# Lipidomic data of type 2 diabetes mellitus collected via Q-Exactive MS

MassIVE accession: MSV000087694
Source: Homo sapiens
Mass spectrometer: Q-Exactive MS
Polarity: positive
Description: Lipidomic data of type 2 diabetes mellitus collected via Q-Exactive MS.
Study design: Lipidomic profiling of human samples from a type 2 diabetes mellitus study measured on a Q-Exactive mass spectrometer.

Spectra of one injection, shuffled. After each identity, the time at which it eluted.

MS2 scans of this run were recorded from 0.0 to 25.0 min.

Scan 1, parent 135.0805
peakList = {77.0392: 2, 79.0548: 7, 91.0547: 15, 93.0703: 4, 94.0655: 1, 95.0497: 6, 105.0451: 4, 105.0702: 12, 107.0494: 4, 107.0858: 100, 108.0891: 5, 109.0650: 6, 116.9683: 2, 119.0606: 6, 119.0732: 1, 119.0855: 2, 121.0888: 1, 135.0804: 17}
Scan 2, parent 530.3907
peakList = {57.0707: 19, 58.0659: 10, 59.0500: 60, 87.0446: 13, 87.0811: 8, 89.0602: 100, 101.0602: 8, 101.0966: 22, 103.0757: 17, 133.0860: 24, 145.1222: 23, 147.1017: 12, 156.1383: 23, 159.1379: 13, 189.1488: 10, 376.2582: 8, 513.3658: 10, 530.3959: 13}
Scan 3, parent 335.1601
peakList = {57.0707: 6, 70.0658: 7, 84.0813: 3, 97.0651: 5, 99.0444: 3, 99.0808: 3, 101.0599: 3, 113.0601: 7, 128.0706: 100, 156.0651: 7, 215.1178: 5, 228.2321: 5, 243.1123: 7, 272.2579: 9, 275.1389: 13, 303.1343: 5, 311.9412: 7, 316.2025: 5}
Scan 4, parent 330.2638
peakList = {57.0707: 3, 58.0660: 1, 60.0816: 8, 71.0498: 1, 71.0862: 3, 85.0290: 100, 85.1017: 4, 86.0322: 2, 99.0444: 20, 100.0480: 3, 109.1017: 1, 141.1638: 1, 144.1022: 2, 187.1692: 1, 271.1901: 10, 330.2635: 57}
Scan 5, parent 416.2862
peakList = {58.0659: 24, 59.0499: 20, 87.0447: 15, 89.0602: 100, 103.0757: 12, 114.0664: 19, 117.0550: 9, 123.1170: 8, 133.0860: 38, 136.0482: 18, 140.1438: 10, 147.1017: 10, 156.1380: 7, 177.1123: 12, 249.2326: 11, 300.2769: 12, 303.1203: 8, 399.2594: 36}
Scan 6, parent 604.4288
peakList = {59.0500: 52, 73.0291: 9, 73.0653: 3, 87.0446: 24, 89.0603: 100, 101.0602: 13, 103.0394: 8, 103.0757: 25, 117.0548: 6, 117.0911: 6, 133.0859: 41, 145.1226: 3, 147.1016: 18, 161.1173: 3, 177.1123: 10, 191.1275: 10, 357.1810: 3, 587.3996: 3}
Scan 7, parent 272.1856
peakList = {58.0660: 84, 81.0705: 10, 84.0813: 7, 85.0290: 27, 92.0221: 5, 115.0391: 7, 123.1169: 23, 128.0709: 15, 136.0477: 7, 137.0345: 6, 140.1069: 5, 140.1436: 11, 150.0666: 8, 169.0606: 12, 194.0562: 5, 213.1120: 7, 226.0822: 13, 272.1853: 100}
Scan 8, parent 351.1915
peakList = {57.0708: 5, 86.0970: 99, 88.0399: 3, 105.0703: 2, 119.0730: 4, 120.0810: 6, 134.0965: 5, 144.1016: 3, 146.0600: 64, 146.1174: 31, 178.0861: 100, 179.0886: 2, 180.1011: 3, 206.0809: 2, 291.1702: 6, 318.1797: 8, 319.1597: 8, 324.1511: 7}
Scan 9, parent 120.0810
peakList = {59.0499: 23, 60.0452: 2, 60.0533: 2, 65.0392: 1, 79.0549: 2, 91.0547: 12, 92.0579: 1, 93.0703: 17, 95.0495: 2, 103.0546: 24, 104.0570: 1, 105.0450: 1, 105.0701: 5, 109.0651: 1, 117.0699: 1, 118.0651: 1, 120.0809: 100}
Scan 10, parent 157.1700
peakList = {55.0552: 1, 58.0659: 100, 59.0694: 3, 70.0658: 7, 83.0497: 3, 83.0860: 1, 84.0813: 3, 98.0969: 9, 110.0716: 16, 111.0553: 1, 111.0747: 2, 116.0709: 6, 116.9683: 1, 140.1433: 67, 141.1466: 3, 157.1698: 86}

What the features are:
1 (135.0805): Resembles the [M+H]+ spectrum of Benzaldehyde (O=Cc1ccccc1, m/z 107.0491); the precursor differs by +C2H4. (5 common, 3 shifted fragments) That gives C9H10O ([M+H]+). The scaffold is a hypothesis. tR 1.9 min.
Fragment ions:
  77.0392 = C6H5+ (C3H6O lost)
  79.0548 = C6H7+ (C3H4O lost)
  91.0547 = C7H7+ (C2H4O lost)
  93.0703 = C7H9+ (C2H2O lost)
  95.0497 = C6H7O+ (C3H4 lost)
  105.0702 = C8H9+ (CH2O lost)
  107.0494 = C7H7O+ (C2H4 lost)
  107.0858 = C8H11+ (CO lost)
  135.0804 = C9H11O+ precursor
2 (530.3907): The ion is C25H56NO10+. Class: Organooxygen compounds. tR 2.0 min.
Fragment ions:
  57.0707 = C4H9+
  59.0500 = C3H7O+
  87.0446 = C4H7O2+
  87.0811 = C5H11O+
  89.0602 = C4H9O2+
  101.0602 = C5H9O2+
  101.0966 = C6H13O+
  103.0757 = C5H11O2+
  133.0860 = C6H13O3+
  145.1222 = C8H17O2+
  147.1017 = C7H15O3+
  156.1383 = C9H18NO+
  159.1379 = C9H19O2+
  189.1488 = C10H21O3+
  513.3658 = C25H53O10+ (NH3 lost)
  530.3959 = C25H56NO10+ precursor
3 (335.1601): Ion C17H23N2O5+, likely [M+H]+ of C17H22N2O5; structure open. tR 1.9 min.
Fragment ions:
  57.0707 = C4H9+
  70.0658 = C4H8N+
  97.0651 = C6H9O+
  113.0601 = C6H9O2+
  128.0706 = C6H10NO2+
  156.0651 = C7H10NO3+
  215.1178 = C13H15N2O+
  303.1343 = C16H19N2O4+ (CH4O lost)
Chance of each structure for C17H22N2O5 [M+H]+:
  COC(=O)C(Cc1ccccc1)NC(=O)N1CCCC1C(=O)OC: 0.32
  not listed: 0.68
4 (330.2638): Level 3: CAR 11:0 | C18H35NO4 | [M+H]+. tR 2.0 min.
Fragment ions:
  60.0816 = C3H10N+
  85.0290 = C4H5O2+
  99.0444 = C5H7O2+
  330.2635 = C18H36NO4+ precursor
5 (416.2862): The ion is C18H42NO9+. tR 1.8 min.
Fragment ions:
  59.0499 = C3H7O+
  87.0447 = C4H7O2+
  89.0602 = C4H9O2+
  103.0757 = C5H11O2+
  117.0550 = C5H9O3+
  123.1170 = C9H15+
  133.0860 = C6H13O3+
  147.1017 = C7H15O3+
  156.1380 = C9H18NO+
  177.1123 = C8H17O4+
  399.2594 = C18H39O9+ (NH3 lost)
6 (604.4288): Ion C28H62NO12+, likely [M+NH4]+ of C28H58O12; structure open. tR 1.7 min.
Fragment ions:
  59.0500 = C3H7O+
  73.0291 = C3H5O2+
  87.0446 = C4H7O2+
  89.0603 = C4H9O2+
  101.0602 = C5H9O2+
  103.0394 = C4H7O3+
  103.0757 = C5H11O2+
  117.0548 = C5H9O3+
  117.0911 = C6H13O2+
  133.0859 = C6H13O3+
  147.1016 = C7H15O3+
  177.1123 = C8H17O4+
  191.1275 = C9H19O4+
7 (272.1856): Ion C14H26NO4+, likely [M+H]+ of C14H25NO4; structure open. tR 1.8 min.
Fragment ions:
  58.0660 = C3H8N+
  81.0705 = C6H9+
  84.0813 = C5H10N+
  85.0290 = C4H5O2+
  115.0391 = C5H7O3+
  123.1169 = C9H15+
  128.0709 = C6H10NO2+
  140.1069 = C8H14NO+
  140.1436 = C9H18N+
  213.1120 = C11H17O4+ (C3H9N lost)
  272.1853 = C14H26NO4+ precursor
Chance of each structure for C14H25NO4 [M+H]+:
  CC1(C)CC(OC(=O)CCCC(=O)O)CC(C)(C)N1: 0.45
  COC(=O)CCC(=O)OC1CC(C)(C)NC(C)(C)C1: 0.09
  CC(CC(=O)OC1CC(C)(C)NC(C)(C)C1)C(=O)O: 0.03
  not listed: 0.43
8 (351.1915): Ion C18H27N2O5+, likely [M+H]+ of C18H26N2O5; structure open. tR 2.0 min.
Fragment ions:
  57.0708 = C4H9+
  86.0970 = C5H12N+
  120.0810 = C8H10N+
  134.0965 = C9H12N+
  146.0600 = C9H8NO+
  146.1174 = C7H16NO2+
  178.0861 = C10H12NO2+
9 (120.0810): The ion is C8H10N+. tR 1.9 min.
Fragment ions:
  65.0392 = C5H5+ (C3H5N lost)
  79.0549 = C6H7+ (C2H3N lost)
  91.0547 = C7H7+ (CH3N lost)
  93.0703 = C7H9+ (HCN lost)
  103.0546 = C8H7+ (NH3 lost)
  120.0809 = C8H10N+ precursor
10 (157.1700): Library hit: 4-Amino-2,2,6,6-tetramethylpyridine; C9H20N2; [M+H]+; CC1(C)CC(N)CC(C)(C)N1. tR 1.6 min.
Fragment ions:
  55.0552 = C4H7+
  58.0659 = C3H8N+ (C6H13N lost)
  83.0860 = C6H11+ (C3H10N2 lost)
  84.0813 = C5H10N+ tetrahydropyridinium (piperidine type)
  140.1433 = C9H18N+ (NH3 lost)
  157.1698 = C9H21N2+ precursor
